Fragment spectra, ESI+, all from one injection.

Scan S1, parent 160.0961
strong (>30%): 100.0760 [C5H10NO+] 160.0945
medium (5-30%): 57.0343 [C3H5O+] 60.0802 [C3H10N+] 72.0820 73.0285 [C3H5O2+] 83.0480 [C5H7O+] 85.0892 99.0666 114.0895
weak (<5%): 44.0507 55.0530 114.0013 131.0775
Composition C7H14NO3+; not identified further. Estimated probability 0.99. Eluted at 1455 s.

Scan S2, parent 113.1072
strong (>30%): 42.0348 [C2H4N+] 70.0652 [C4H8N+]
medium (5-30%): 98.0818
weak (<5%): 43.0180 97.0713
Composition C6H13N2+; not identified further. Estimated probability 1.00. Eluted at 1459 s.

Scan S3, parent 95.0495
strong (>30%): 51.0231 [C4H3+] 77.0388 [C6H5+]
medium (5-30%): 55.0537 65.0394 [C5H5+] 67.0546 [C5H7+] 95.0506
weak (<5%): 40.0180 41.0382 55.0179 67.0297 78.0338
Likely formula C6H6O ([M+H]+, ion C6H7O+). Estimated probability 0.88. Eluted at 1514 s.
Possible structures for C6H6O [M+H]+ (probability): Phenol, Oc1ccccc1 (34%); other (66%)

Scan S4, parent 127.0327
strong (>30%): 59.9892 [CH2NS+] 67.0412 68.0499 [C4H6N+] 69.0341 69.0578 83.0608 [C4H7N2+] 94.0528 [C5H6N2+•] 100.0205 [C4H6NS+]
medium (5-30%): 41.0387 [C3H5+] 43.0269 66.0328 [C4H4N+] 82.9935 95.0611 [C5H7N2+] 127.0319 [C5H7N2S+ (precursor)]
Likely formula C5H6N2S ([M+H]+, ion C5H7N2S+). Estimated probability 0.94. Eluted at 1599 s.
Possible structures for C5H6N2S [M+H]+ (probability): 4-ethenyl-1,3-dihydroimidazole-2-thione, C=Cc1c[nH]c(=S)[nH]1 (39%); other (61%)

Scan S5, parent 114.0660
strong (>30%): 44.0505 [C2H6N+]
medium (5-30%): 43.0177 [C2H3O+] 43.0541 [C3H7+] 44.0132 [CH2NO+] 45.0440 55.0541 84.0446 99.0432
weak (<5%): 41.0390 [C3H5+]
Likely formula C4H7N3O ([M+H]+, ion C4H8N3O+). Estimated probability 0.97. Eluted at 1627 s.
Possible structures for C4H7N3O [M+H]+ (probability): Cc1[nH]c(N)nc1O (in silico) (16%); Creatinine, CN1CC(=O)NC1=N (10%); other (74%)

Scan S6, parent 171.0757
strong (>30%): 96.0684 125.0709 [C6H9N2O+]
medium (5-30%): 56.0488 [C3H6N+] 57.0356 97.0764 [C5H9N2+] 101.0952 126.1078 171.0760 [C7H11N2O3+ (precursor)]
weak (<5%): 71.0485 95.0609 110.0860 111.0527 111.0799 153.0632
Likely formula C7H10N2O3 ([M+H]+, ion C7H11N2O3+). Estimated probability 0.96. Eluted at 1651 s.
Possible structures for C7H10N2O3 [M+H]+ (probability): 1-methyl-5-imidazolelactic acid, Cn1cncc1CC(O)C(=O)O (48%); other (52%)

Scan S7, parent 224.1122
strong (>30%): 44.0506 62.0611 [C2H8NO+] 74.0610 [C3H8NO+] 86.0592 [C4H8NO+] 128.0707 [C6H10NO2+] 140.0699 [C7H10NO2+] 206.1023 [C8H16NO5+]
medium (5-30%): 93.0701 [C7H9+] 123.0876 152.0698 [C8H10NO2+] 158.0803 [C7H12NO3+] 162.1251 188.0885 196.1767
Likely formula C8H17NO6 ([M+H]+, ion C8H18NO6+). Class: Organooxygen compounds. Estimated probability 1.00. Eluted at 1678 s.
Possible structures for C8H17NO6 [M+H]+ (probability): 2-aminoethyl beta-glucoside, NCCOC1OC(CO)C(O)C(O)C1O (19%); 3-(2-aminoethoxy)-6-(hydroxymethyl)oxane-2,4,5-triol, NCCOC1C(O)OC(CO)C(O)C1O (15%); 2-(2-hydroxyethylamino)-6-(hydroxymethyl)oxane-3,4,5-triol, OCCNC1OC(CO)C(O)C(O)C1O (6%); 3-(2-hydroxyethylamino)-6-(hydroxymethyl)oxane-2,4,5-triol, OCCNC1C(O)OC(CO)C(O)C1O (5%); 2-(2-aminoethoxy)-3,4,5,6-tetrahydroxyhexanal, NCCOC(C=O)C(O)C(O)C(O)CO (4%); other (51%)

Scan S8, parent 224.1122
strong (>30%): 74.0605 [C3H8NO+] 86.0598 [C4H8NO+] 126.0543 [C6H8NO2+] 128.0703 [C6H10NO2+] 188.0923 [C8H14NO4+] 206.1018 [C8H16NO5+]
medium (5-30%): 53.0392 [C4H5+] 55.0186 [C3H3O+] 56.0490 [C3H6N+] 97.0282 [C5H5O2+] 99.0430 [C5H7O2+] 146.0771 151.1248 158.0768
Composition C8H18NO6+; not identified further. Estimated probability 0.91. Eluted at 1716 s.

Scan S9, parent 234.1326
strong (>30%): 72.0804 [C4H10N+] 84.0809 [C5H10N+] 86.0960 [C5H12N+] 216.1228 [C10H18NO4+]
medium (5-30%): 42.0335 [C2H4N+] 58.0655 [C3H8N+] 73.0651 [C4H9O+] 81.0688 [C6H9+] 82.0658 [C5H8N+] 83.0729 87.0442 [C4H7O2+] 114.0912 [C6H12NO+] 126.0895 139.0753 [C8H11O2+]
Likely formula C10H19NO5 ([M+H]+, ion C10H20NO5+). Estimated probability 0.84. Eluted at 1738 s.
Possible structures for C10H19NO5 [M+H]+ (probability): OCC1(O)OC(CN2CCCC2)C(O)C1O (7%); OCC1OC(O)(CN2CCCC2)C(O)C1O (in silico) (4%); other (89%)

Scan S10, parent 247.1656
strong (>30%): 100.0737 124.0861 [C6H10N3+] 142.0846
medium (5-30%): 42.0338 [C2H4N+] 83.0612 [C4H7N2+] 90.0503 107.0605 [C6H7N2+] 130.1230 148.0856 165.1138 [C8H13N4+] 188.0930 [C9H10N5+] 229.2311 230.1413 [C12H16N5+]
weak (<5%): 102.0898
Composition C12H19N6+; not identified further. Estimated probability 0.94. Eluted at 1832 s.

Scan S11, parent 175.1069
strong (>30%): 41.0385 [C3H5+] 56.0490 [C3H6N+] 70.0661 [C4H8N+] 84.0807 [C5H10N+] 112.0743 116.0702 [C5H10NO2+]
medium (5-30%): 55.0172 [C3H3O+]
weak (<5%): 112.1172 116.1175
Composition C7H15N2O3+; not identified further. Estimated probability 0.99. Eluted at 1834 s.
Possible structures for C7H14N2O3 [M+H]+ (probability): N-epsilon-Formyl-L-lysine, NC(CCCCNC=O)C(=O)O (26%); other (74%)

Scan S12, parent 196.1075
strong (>30%): 58.0653 [C3H8N+] 95.0597 [C5H7N2+] 152.1171 [C8H14N3+] 196.1096 [C9H14N3O2+ (precursor)]
medium (5-30%): 46.0370 70.0637 81.0710 93.0447 [C5H5N2+] 95.0870 109.0740 123.0922 [C7H11N2+] 133.0749 [C8H9N2+] 150.1032 [C8H12N3+] 151.0857 [C8H11N2O+]
Likely formula C9H13N3O2 ([M+H]+, ion C9H14N3O2+). Estimated probability 0.92. Eluted at 1870 s.

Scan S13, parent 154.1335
strong (>30%): 95.0607 [C5H7N2+]
medium (5-30%): 41.0393 [C3H5+] 59.0591 60.0790 68.0498 [C4H6N+] 68.9429 69.0690 [C5H9+] 84.0432 114.0361 154.1333 [C8H16N3+ (precursor)]
weak (<5%): 41.0603 95.1012 98.0814
Composition C8H16N3+; not identified further. May be an in-source fragment. Estimated probability 0.98. Eluted at 1882 s.

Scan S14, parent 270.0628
strong (>30%): 97.0286 [C5H5O2+] 126.0213 [C2H8NO3S+] 138.0214 [C3H8NO3S+] 192.0284 204.0316 [C7H10NO4S+]
medium (5-30%): 91.0533 [C7H7+] 99.0447 [C5H7O2+] 112.0388 [C5H6NO2+] 126.0513 143.0557 164.0350 [C8H6NO3+] 170.0782 252.0483 270.0632 [C8H16NO7S+ (precursor)]
Composition C8H16NO7S+; not identified further. Class: Organic sulfonic acids and derivatives. Estimated probability 1.00. Eluted at 2032 s.
Possible structures for C8H17NO8S [M+H-H2O]+ (probability): O=C(CNCCS(=O)(=O)O)C(O)C(O)C(O)CO (48%); O=CC(NCCS(=O)(=O)O)C(O)C(O)C(O)CO (in silico) (4%); other (48%)

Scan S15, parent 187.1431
strong (>30%): 84.0808 [C5H10N+] 142.1218 [C8H16NO+]
medium (5-30%): 56.0491 [C3H6N+] 58.0653 [C3H8N+] 72.0784 115.0564 126.1283 [C8H16N+] 130.0871 [C6H12NO2+]
weak (<5%): 131.1618
Composition C9H19N2O2+; not identified further. Estimated probability 1.00. Eluted at 2092 s.

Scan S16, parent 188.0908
strong (>30%): 55.0174 [C3H3O+] 58.0654 [C3H8N+] 72.0807 [C4H10N+] 97.0285 [C5H5O2+] 100.0752 [C5H10NO+]
medium (5-30%): 53.0380 [C4H5+] 69.0336 [C4H5O+] 72.0432 [C3H6NO+] 73.0285 [C3H5O2+] 100.0396 [C4H6NO2+] 110.1503 112.1118 131.0338 [C5H7O4+] 188.0927 [C8H14NO4+ (precursor)]
Composition C8H14NO4+; not identified further. Estimated probability 0.98. Eluted at 2196 s.

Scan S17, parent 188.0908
strong (>30%): 58.0653 [C3H8N+] 72.0808 [C4H10N+] 100.0761 [C5H10NO+]
medium (5-30%): 41.0386 [C3H5+] 44.0498 [C2H6N+] 55.0540 [C4H7+] 56.0504 [C3H6N+] 68.0265 68.0503 [C4H6N+] 72.0435 [C3H6NO+] 84.0795 86.0594 [C4H8NO+] 117.1018 188.0879
Composition C8H14NO4+; not identified further. Estimated probability 0.99. Eluted at 2216 s.

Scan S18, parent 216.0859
strong (>30%): 97.0282 [C5H5O2+] 112.0392 [C5H6NO2+] 122.0583 170.0816 [C8H12NO3+]
medium (5-30%): 44.0494 [C2H6N+] 56.0504 [C3H6N+] 81.0343 [C5H5O+] 82.0647 [C5H8N+] 95.0838 97.0493 98.0593 [C5H8NO+] 126.0520 143.0550 152.0690
Composition C9H14NO5+; not identified further. Estimated probability 0.98. Eluted at 2218 s.

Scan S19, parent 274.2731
strong (>30%): 274.2730 [C16H36NO2+ (precursor)]
medium (5-30%): 43.0546 [C3H7+] 88.0765 [C4H10NO+] 106.0864 [C4H12NO2+]
weak (<5%): 57.0697 [C4H9+] 62.0601 [C2H8NO+] 70.0658 [C4H8N+] 71.0863 [C5H11+] 102.0909 [C5H12NO+] 128.0706 155.0767 232.1250 246.1817 256.2729
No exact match. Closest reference: 4-Dodecylmorpholine, CCCCCCCCCCCCN1CCOCC1 ([M+H]+ 256.2635), shifted by +18.0106 (+H2O). That gives C16H36NO2+. Treat the relationship as a lead only. Eluted at 2218 s.

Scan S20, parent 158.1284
strong (>30%): 46.0657 [C2H8N+] 71.0497 [C4H7O+] 71.0581 88.0894
medium (5-30%): 43.0544 [C3H7+] 57.0451 [C2H5N2+] 58.0642 [C3H8N+] 70.0648 [C4H8N+] 77.0377 [C6H5+] 83.0588 110.0703 [C5H8N3+] 112.0804 127.0860 [C6H11N2O+] 158.1317
Composition C7H16N3O+; not identified further. Estimated probability 0.94. Eluted at 2326 s.

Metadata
Organism or sample type: Homo sapiens
Mass spectrometer: 6545 Q-TOF LC/MS
Sample: dose: 10 uL injection
Study: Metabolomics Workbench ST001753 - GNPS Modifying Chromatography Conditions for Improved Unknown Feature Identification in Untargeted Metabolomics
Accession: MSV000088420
